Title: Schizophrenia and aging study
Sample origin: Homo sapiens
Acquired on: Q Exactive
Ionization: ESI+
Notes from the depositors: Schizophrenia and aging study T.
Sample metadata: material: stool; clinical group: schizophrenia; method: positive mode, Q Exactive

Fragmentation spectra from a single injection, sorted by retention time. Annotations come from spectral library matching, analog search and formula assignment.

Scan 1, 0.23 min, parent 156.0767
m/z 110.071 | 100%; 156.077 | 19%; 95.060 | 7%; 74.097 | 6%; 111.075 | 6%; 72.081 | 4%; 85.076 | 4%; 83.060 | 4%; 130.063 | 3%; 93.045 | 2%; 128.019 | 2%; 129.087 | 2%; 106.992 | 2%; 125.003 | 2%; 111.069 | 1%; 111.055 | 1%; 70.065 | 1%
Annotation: Composition C6H10N3O2+; not identified further. Estimated probability 1.00.
Peak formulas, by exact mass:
- 72.081: C4H10N+
- 95.060: C5H7N2+
- 110.071: C5H8N3+
- 156.077: C6H10N3O2+ (precursor)

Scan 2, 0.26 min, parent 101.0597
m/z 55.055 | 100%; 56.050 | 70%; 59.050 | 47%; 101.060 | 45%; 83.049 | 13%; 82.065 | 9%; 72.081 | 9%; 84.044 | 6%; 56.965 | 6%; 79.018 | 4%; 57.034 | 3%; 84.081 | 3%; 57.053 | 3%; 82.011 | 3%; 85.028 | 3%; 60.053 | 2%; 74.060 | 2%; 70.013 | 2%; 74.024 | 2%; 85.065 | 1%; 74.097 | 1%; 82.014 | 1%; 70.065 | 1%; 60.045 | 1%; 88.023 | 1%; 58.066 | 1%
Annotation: Ion C5H9O2+, likely [M+H]+ of C5H8O2; structure open. Estimated probability 0.98.
Candidates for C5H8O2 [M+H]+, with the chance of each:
- 5-valerolactone, O=C1CCCCO1, p=25%
- 4-pentenoic acid, C=CCCC(=O)O, p=5%
- Gamma-Valerolactone, CC1CCC(=O)O1, p=5%
- Glutaraldehyde, O=CCCCC=O, p=3%
- none of these, p=62%
Peak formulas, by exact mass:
- 55.055: C4H7+
- 59.050: C3H7O+
- 83.049: C5H7O+
- 101.060: C5H9O2+ (precursor)

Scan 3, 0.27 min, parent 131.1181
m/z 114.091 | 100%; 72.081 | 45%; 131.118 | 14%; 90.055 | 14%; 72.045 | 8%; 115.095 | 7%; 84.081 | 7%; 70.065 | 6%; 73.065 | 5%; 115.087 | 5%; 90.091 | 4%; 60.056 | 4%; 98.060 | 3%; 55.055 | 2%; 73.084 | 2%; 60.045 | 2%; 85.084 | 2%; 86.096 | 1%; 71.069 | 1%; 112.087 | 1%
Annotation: [M+H]+, C6H14N2O, C(CN)CCNC(C)=O, N-acetylputrescine [level 2].
Peak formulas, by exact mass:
- 55.055: C4H7+
- 60.045: C2H6NO+
- 72.045: C3H6NO+
- 72.081: C4H10N+ (piece *CCCCN)
- 84.081: C5H10N+
- 86.096: C5H12N+
- 114.091: C6H12NO+
- 115.087: C5H11N2O+
- 131.118: C6H15N2O+ (precursor)

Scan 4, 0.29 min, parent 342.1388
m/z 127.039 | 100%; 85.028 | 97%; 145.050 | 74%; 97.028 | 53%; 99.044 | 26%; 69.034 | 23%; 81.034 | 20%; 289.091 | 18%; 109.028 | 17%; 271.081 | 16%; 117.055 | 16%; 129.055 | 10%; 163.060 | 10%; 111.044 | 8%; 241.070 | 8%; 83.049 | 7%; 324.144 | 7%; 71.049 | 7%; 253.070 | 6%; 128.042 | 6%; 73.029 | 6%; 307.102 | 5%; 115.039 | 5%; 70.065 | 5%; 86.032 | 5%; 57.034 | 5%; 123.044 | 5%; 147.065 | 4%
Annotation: Ion C12H24NO10+, likely [M+NH4]+ of C12H20O10; structure open. Estimated probability 0.96.
Peak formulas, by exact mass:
- 57.034: C3H5O+
- 69.034: C4H5O+
- 71.049: C4H7O+
- 73.029: C3H5O2+
- 81.034: C5H5O+
- 83.049: C5H7O+
- 85.028: C4H5O2+
- 97.028: C5H5O2+
- 99.044: C5H7O2+
- 109.028: C6H5O2+
- 111.044: C6H7O2+
- 115.039: C5H7O3+
- 117.055: C5H9O3+
- 123.044: C7H7O2+
- 127.039: C6H7O3+
- 129.055: C6H9O3+
- 145.050: C6H9O4+
- 147.065: C6H11O4+
- 163.060: C6H11O5+
- 241.070: C11H13O6+
- 253.070: C12H13O6+
- 271.081: C12H15O7+
- 289.091: C12H17O8+
- 307.102: C12H19O9+

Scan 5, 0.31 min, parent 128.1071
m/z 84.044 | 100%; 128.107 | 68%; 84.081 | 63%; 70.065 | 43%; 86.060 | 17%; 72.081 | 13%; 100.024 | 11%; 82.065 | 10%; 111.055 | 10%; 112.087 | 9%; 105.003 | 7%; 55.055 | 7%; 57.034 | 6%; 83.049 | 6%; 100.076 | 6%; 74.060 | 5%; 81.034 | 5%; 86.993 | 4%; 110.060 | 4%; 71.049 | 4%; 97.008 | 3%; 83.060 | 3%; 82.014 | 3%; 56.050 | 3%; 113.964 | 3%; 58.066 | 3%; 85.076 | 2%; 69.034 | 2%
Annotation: Composition C7H14NO+; not identified further. Possibly formed in the source. Estimated probability 0.99.
Peak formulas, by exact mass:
- 55.055: C4H7+
- 57.034: C3H5O+
- 70.065: C4H8N+
- 72.081: C4H10N+
- 74.060: C3H8NO+
- 82.065: C5H8N+
- 83.049: C5H7O+
- 84.044: C4H6NO+
- 84.081: C5H10N+
- 86.060: C4H8NO+
- 100.076: C5H10NO+
- 128.107: C7H14NO+ (precursor)

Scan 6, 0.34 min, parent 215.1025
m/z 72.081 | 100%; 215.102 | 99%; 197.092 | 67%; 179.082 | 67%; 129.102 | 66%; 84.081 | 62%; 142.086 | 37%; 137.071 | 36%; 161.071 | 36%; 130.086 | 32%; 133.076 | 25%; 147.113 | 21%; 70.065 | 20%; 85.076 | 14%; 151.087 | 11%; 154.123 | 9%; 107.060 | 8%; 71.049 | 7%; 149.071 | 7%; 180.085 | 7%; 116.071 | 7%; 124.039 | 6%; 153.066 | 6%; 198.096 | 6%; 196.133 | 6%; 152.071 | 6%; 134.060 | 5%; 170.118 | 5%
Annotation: Ion C9H15N2O4+, likely [M+H]+ of C9H14N2O4; structure open. Estimated probability 0.91.
Peak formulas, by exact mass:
- 70.065: C4H8N+
- 71.049: C4H7O+
- 72.081: C4H10N+
- 84.081: C5H10N+
- 85.076: C4H9N2+
- 107.060: C6H7N2+
- 116.071: C5H10NO2+
- 124.039: C6H6NO2+
- 129.102: C6H13N2O+
- 130.086: C6H12NO2+
- 133.076: C8H9N2+
- 134.060: C8H8NO+
- 137.071: C7H9N2O+
- 142.086: C7H12NO2+
- 149.071: C8H9N2O+
- 151.087: C8H11N2O+
- 152.071: C8H10NO2+
- 153.066: C7H9N2O2+
- 161.071: C9H9N2O+
- 179.082: C9H11N2O2+
- 197.092: C9H13N2O3+
- 215.102: C9H15N2O4+ (precursor)

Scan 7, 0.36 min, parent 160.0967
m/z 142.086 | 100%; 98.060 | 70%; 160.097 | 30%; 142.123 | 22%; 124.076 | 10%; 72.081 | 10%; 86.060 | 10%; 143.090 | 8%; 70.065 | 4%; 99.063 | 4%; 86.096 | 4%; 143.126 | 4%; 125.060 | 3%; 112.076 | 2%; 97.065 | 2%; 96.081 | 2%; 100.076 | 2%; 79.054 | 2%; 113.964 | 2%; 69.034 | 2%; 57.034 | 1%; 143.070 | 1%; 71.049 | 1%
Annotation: Composition C7H14NO3+; not identified further. Estimated probability 1.00.
Peak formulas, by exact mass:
- 70.065: C4H8N+
- 72.081: C4H10N+
- 86.060: C4H8NO+
- 98.060: C5H8NO+
- 124.076: C7H10NO+
- 142.086: C7H12NO2+
- 160.097: C7H14NO3+ (precursor)

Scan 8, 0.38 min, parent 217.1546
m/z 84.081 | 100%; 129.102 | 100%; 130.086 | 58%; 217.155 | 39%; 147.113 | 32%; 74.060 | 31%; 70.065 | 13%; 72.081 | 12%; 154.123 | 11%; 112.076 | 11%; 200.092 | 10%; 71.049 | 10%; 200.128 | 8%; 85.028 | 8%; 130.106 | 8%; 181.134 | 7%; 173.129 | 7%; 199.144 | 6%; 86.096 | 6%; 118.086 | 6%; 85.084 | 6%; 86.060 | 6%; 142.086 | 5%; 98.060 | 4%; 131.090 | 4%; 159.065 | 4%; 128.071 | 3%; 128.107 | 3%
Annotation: C10H20N2O3, [M+H]+: Lys-C4:0 or an isomer (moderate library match). CCCC(=O)NC(CCCCN)C(=O)O Ambiguous: C4:0 N-Acyl Lysine (CCCC(=O)NCCCCC(N)C(=O)O) fits too.
Peak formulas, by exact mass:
- 70.065: C4H8N+
- 71.049: C4H7O+
- 72.081: C4H10N+
- 74.060: C3H8NO+
- 84.081: C5H10N+
- 86.096: C5H12N+
- 112.076: C6H10NO+
- 129.102: C6H13N2O+
- 130.086: C6H12NO2+
- 147.113: C6H15N2O2+
- 154.123: C9H16NO+
- 181.134: C10H17N2O+
- 199.144: C10H19N2O2+
- 200.128: C10H18NO3+
- 217.155: C10H21N2O3+ (precursor)

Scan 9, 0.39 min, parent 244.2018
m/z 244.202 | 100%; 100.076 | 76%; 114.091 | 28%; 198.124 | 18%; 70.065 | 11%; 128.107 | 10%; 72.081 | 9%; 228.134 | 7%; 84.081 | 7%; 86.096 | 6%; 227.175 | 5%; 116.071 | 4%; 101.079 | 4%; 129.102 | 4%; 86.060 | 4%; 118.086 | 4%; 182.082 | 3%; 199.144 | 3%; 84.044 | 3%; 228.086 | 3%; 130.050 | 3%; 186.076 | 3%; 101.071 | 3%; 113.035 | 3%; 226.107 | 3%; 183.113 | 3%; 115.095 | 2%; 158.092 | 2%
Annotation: Ion C12H26N3O2+, likely [M+H]+ of C12H25N3O2; structure open. Likely class: Carboxylic acids and derivatives. Estimated probability 0.94.
Candidates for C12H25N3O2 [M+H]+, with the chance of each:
- CCC(=O)NCCCCNCCCNC(C)=O (in silico), p=17%
- CCC(=O)NCCCNCCCCNC(C)=O (in silico), p=4%
- none of these, p=79%
Peak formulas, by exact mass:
- 70.065: C4H8N+
- 72.081: C4H10N+
- 84.081: C5H10N+
- 86.060: C4H8NO+
- 86.096: C5H12N+
- 100.076: C5H10NO+
- 114.091: C6H12NO+
- 116.071: C5H10NO2+
- 118.086: C5H12NO2+
- 128.107: C7H14NO+
- 129.102: C6H13N2O+
- 227.175: C12H23N2O2+
- 244.202: C12H26N3O2+ (precursor)

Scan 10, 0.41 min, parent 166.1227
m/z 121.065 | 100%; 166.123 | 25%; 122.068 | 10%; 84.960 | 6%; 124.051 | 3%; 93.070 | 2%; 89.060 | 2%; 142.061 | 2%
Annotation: Composition C10H16NO+; not identified further. Estimated probability 1.00.
Peak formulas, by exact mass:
- 121.065: C8H9O+
- 166.123: C10H16NO+ (precursor)

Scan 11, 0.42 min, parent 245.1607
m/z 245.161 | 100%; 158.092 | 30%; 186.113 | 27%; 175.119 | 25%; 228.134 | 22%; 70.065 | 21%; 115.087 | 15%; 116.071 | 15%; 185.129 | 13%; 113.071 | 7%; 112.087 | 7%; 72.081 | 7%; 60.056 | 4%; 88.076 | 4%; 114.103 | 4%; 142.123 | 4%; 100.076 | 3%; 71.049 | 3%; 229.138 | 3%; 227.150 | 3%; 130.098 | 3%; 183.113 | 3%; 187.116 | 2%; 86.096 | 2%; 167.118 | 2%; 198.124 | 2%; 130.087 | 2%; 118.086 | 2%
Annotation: [M+H]+ of C4:0 N-Acyl Arginine (C10H20N4O3); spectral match. CCCC(=O)NC(CCCN=C(N)N)C(=O)O.
Peak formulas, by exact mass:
- 70.065: C4H8N+
- 71.049: C4H7O+ (piece *C(=O)CCC)
- 72.081: C4H10N+
- 88.076: C4H10NO+ (piece *NC(=O)CCC)
- 100.076: C5H10NO+
- 112.087: C5H10N3+
- 113.071: C5H9N2O+
- 114.103: C5H12N3+
- 115.087: C5H11N2O+
- 116.071: C5H10NO2+
- 130.098: C5H12N3O+
- 142.123: C8H16NO+
- 158.092: C6H12N3O2+ (piece *C(CCCN=C(N)N)C(=O)O)
- 167.118: C9H15N2O+
- 175.119: C6H15N4O2+ (piece *NC(CCCN=C(N)N)C(=O)O)
- 185.129: C9H17N2O2+
- 186.113: C9H16NO3+ (piece *CCCC(NC(=O)CCC)C(=O)O)
- 227.150: C10H19N4O2+
- 228.134: C10H18N3O3+
- 245.161: C10H21N4O3+ (precursor)

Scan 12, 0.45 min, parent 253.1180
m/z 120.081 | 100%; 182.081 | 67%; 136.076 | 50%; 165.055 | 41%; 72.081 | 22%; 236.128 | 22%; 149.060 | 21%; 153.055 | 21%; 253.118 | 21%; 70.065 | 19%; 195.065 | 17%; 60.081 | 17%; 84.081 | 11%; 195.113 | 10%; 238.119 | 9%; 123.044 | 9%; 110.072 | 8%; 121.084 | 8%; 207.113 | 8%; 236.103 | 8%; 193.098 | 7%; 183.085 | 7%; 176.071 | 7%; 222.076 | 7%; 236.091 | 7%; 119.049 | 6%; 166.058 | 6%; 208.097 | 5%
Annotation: Composition C12H17N2O4+; not identified further. Likely class: Carboxylic acids and derivatives. Estimated probability 1.00.
Peak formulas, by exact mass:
- 60.081: C3H10N+
- 70.065: C4H8N+
- 72.081: C4H10N+
- 84.081: C5H10N+
- 119.049: C8H7O+
- 120.081: C8H10N+
- 123.044: C7H7O2+
- 136.076: C8H10NO+
- 149.060: C9H9O2+
- 153.055: C8H9O3+
- 165.055: C9H9O3+
- 176.071: C10H10NO2+
- 182.081: C9H12NO3+
- 193.098: C10H13N2O2+
- 195.065: C10H11O4+
- 195.113: C10H15N2O2+
- 207.113: C11H15N2O2+
- 208.097: C11H14NO3+
- 222.076: C11H12NO4+
- 236.091: C12H14NO4+
- 253.118: C12H17N2O4+ (precursor)

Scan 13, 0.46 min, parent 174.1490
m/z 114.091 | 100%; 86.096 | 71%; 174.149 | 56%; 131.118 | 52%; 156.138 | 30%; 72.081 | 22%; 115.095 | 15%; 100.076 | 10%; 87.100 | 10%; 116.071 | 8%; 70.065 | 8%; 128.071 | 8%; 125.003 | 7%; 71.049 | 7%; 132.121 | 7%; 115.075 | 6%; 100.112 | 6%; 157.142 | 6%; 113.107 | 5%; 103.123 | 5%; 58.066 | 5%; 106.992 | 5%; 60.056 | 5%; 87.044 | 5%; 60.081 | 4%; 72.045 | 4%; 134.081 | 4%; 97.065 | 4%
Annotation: Composition C9H20NO2+; not identified further. Estimated probability 0.99.
Peak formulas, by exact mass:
- 58.066: C3H8N+
- 60.081: C3H10N+
- 70.065: C4H8N+
- 71.049: C4H7O+
- 72.045: C3H6NO+
- 72.081: C4H10N+
- 86.096: C5H12N+
- 87.044: C4H7O2+
- 100.076: C5H10NO+
- 100.112: C6H14N+
- 114.091: C6H12NO+
- 115.075: C6H11O2+
- 116.071: C5H10NO2+
- 156.138: C9H18NO+
- 174.149: C9H20NO2+ (precursor)

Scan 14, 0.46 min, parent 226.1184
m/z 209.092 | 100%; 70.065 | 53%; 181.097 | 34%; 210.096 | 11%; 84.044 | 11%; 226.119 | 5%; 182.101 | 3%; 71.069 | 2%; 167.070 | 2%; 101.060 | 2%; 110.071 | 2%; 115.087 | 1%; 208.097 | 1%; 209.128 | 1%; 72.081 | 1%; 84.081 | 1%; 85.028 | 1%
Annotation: Composition C10H16N3O3+; not identified further. Estimated probability 1.00.
Peak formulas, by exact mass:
- 70.065: C4H8N+
- 84.044: C4H6NO+
- 181.097: C9H13N2O2+
- 209.092: C10H13N2O3+
- 226.119: C10H16N3O3+ (precursor)

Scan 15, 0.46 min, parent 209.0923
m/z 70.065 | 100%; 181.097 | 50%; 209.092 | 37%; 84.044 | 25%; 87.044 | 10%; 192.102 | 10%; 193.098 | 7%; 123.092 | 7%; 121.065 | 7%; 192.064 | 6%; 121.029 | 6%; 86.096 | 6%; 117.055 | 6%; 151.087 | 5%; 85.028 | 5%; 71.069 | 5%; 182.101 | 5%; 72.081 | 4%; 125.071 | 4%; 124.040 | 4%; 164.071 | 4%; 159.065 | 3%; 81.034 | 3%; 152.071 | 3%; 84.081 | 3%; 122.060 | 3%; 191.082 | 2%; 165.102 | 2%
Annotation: Composition C10H13N2O3+; not identified further. Estimated probability 0.98.
Peak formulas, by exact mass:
- 70.065: C4H8N+
- 72.081: C4H10N+
- 84.044: C4H6NO+
- 85.028: C4H5O2+
- 87.044: C4H7O2+
- 117.055: C5H9O3+
- 121.029: C7H5O2+
- 121.065: C8H9O+
- 123.092: C7H11N2+
- 125.071: C6H9N2O+
- 151.087: C8H11N2O+
- 181.097: C9H13N2O2+
- 209.092: C10H13N2O3+ (precursor)

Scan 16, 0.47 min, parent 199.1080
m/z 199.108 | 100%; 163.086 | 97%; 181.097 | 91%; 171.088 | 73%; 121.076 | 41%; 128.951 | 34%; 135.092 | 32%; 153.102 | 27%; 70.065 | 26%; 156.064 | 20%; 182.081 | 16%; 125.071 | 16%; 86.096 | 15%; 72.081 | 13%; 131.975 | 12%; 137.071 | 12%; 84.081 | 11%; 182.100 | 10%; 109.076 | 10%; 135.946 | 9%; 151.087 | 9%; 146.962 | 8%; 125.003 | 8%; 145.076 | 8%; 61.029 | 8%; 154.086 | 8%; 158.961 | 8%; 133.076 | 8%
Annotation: Composition C9H15N2O3+; not identified further. Estimated probability 1.00.
Peak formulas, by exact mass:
- 61.029: C2H5O2+
- 70.065: C4H8N+
- 72.081: C4H10N+
- 84.081: C5H10N+
- 86.096: C5H12N+
- 109.076: C6H9N2+
- 121.076: C7H9N2+
- 125.071: C6H9N2O+
- 133.076: C8H9N2+
- 135.092: C8H11N2+
- 137.071: C7H9N2O+
- 145.076: C9H9N2+
- 151.087: C8H11N2O+
- 153.102: C8H13N2O+
- 154.086: C8H12NO2+
- 163.086: C9H11N2O+
- 181.097: C9H13N2O2+
- 182.081: C9H12NO3+
- 199.108: C9H15N2O3+ (precursor)

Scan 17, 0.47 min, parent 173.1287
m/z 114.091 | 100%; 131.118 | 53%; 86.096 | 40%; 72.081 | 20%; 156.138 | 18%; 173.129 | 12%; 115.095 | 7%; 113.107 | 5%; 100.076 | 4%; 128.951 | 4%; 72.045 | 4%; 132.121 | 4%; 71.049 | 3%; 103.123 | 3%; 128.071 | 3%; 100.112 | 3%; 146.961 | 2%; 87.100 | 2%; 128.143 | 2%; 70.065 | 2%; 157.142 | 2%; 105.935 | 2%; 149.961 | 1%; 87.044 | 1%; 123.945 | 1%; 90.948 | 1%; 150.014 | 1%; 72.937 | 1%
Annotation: [M+H]+ of N-(4-acetamidobutyl)acetamide (C8H16N2O2); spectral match. CC(=O)NCCCCNC(C)=O.
Peak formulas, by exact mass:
- 70.065: C4H8N+
- 71.049: C4H7O+
- 72.045: C3H6NO+
- 72.081: C4H10N+
- 86.096: C5H12N+
- 100.076: C5H10NO+ (piece *CCCNC(C)=O)
- 103.123: C5H15N2+
- 113.107: C6H13N2+
- 114.091: C6H12NO+ (piece *CCCCNC(C)=O)
- 128.071: C6H10NO2+
- 131.118: C6H15N2O+
- 173.129: C8H17N2O2+ (precursor)

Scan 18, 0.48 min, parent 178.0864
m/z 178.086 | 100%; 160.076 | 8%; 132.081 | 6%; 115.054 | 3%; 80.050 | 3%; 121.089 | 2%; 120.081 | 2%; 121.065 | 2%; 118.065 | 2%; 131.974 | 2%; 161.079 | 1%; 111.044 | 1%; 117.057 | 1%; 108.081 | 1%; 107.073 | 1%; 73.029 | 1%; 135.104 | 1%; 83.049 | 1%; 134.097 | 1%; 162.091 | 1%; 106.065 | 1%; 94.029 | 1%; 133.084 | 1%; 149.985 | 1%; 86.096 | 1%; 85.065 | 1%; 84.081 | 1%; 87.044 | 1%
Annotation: Composition C10H12NO2+; not identified further. Estimated probability 0.99.
Peak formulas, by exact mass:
- 73.029: C3H5O2+
- 80.050: C5H6N+
- 83.049: C5H7O+
- 85.065: C5H9O+
- 87.044: C4H7O2+
- 94.029: C5H4NO+
- 106.065: C7H8N+
- 107.073: C7H9N+•
- 108.081: C7H10N+
- 111.044: C6H7O2+
- 115.054: C9H7+
- 117.057: C8H7N+•
- 118.065: C8H8N+
- 120.081: C8H10N+
- 121.065: C8H9O+
- 121.089: C8H11N+•
- 132.081: C9H10N+
- 134.097: C9H12N+
- 160.076: C10H10NO+
- 178.086: C10H12NO2+ (precursor)

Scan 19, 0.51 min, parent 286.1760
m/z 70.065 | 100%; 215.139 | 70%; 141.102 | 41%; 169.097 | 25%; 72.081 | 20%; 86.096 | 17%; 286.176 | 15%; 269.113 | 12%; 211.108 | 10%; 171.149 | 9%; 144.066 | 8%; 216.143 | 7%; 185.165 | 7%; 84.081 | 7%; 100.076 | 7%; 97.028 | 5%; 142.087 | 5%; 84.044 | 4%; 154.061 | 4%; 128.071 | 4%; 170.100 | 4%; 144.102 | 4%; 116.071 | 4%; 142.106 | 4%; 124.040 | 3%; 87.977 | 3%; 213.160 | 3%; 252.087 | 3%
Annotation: Ion C13H24N3O4+, likely [M+H]+ of C13H23N3O4; structure open. Estimated probability 0.95.
Candidates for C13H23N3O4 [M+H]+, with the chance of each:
- Ala-Pro-Val, CC(N)C(=O)N1CCCC1C(=O)NC(C(=O)O)C(C)C, p=11%
- none of these, p=89%
Peak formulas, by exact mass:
- 70.065: C4H8N+
- 72.081: C4H10N+
- 84.044: C4H6NO+
- 84.081: C5H10N+
- 86.096: C5H12N+
- 97.028: C5H5O2+
- 100.076: C5H10NO+
- 128.071: C6H10NO2+
- 141.102: C7H13N2O+
- 142.087: C7H12NO2+
- 144.066: C6H10NO3+
- 154.061: C6H8N3O2+
- 169.097: C8H13N2O2+
- 171.149: C9H19N2O+
- 185.165: C10H21N2O+
- 211.108: C10H15N2O3+
- 215.139: C10H19N2O3+
- 286.176: C13H24N3O4+ (precursor)

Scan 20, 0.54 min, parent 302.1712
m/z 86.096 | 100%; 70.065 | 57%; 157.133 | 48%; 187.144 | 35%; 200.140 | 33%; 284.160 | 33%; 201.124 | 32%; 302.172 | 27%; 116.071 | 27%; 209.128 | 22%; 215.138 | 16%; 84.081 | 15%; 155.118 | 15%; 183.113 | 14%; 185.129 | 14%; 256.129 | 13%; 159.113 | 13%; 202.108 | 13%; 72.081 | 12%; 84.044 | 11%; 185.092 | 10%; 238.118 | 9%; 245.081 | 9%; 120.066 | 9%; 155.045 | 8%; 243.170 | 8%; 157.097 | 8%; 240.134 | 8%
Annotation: Ion C13H24N3O5+, likely [M+H]+ of C13H23N3O5; structure open. Estimated probability 0.76.
Peak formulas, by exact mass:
- 70.065: C4H8N+
- 72.081: C4H10N+
- 84.044: C4H6NO+
- 84.081: C5H10N+
- 86.096: C5H12N+
- 116.071: C5H10NO2+
- 120.066: C4H10NO3+
- 155.045: C6H7N2O3+
- 155.118: C8H15N2O+
- 157.097: C7H13N2O2+
- 157.133: C8H17N2O+
- 159.113: C7H15N2O2+
- 183.113: C9H15N2O2+
- 185.092: C8H13N2O3+
- 185.129: C9H17N2O2+
- 187.144: C9H19N2O2+
- 200.140: C9H18N3O2+
- 201.124: C9H17N2O3+
- 202.108: C9H16NO4+
- 209.128: C11H17N2O2+
- 215.138: C10H19N2O3+
- 238.118: C11H16N3O3+
- 240.134: C11H18N3O3+
- 243.170: C12H23N2O3+
- 256.129: C11H18N3O4+
- 284.160: C13H22N3O4+
- 302.172: C13H24N3O5+ (precursor)
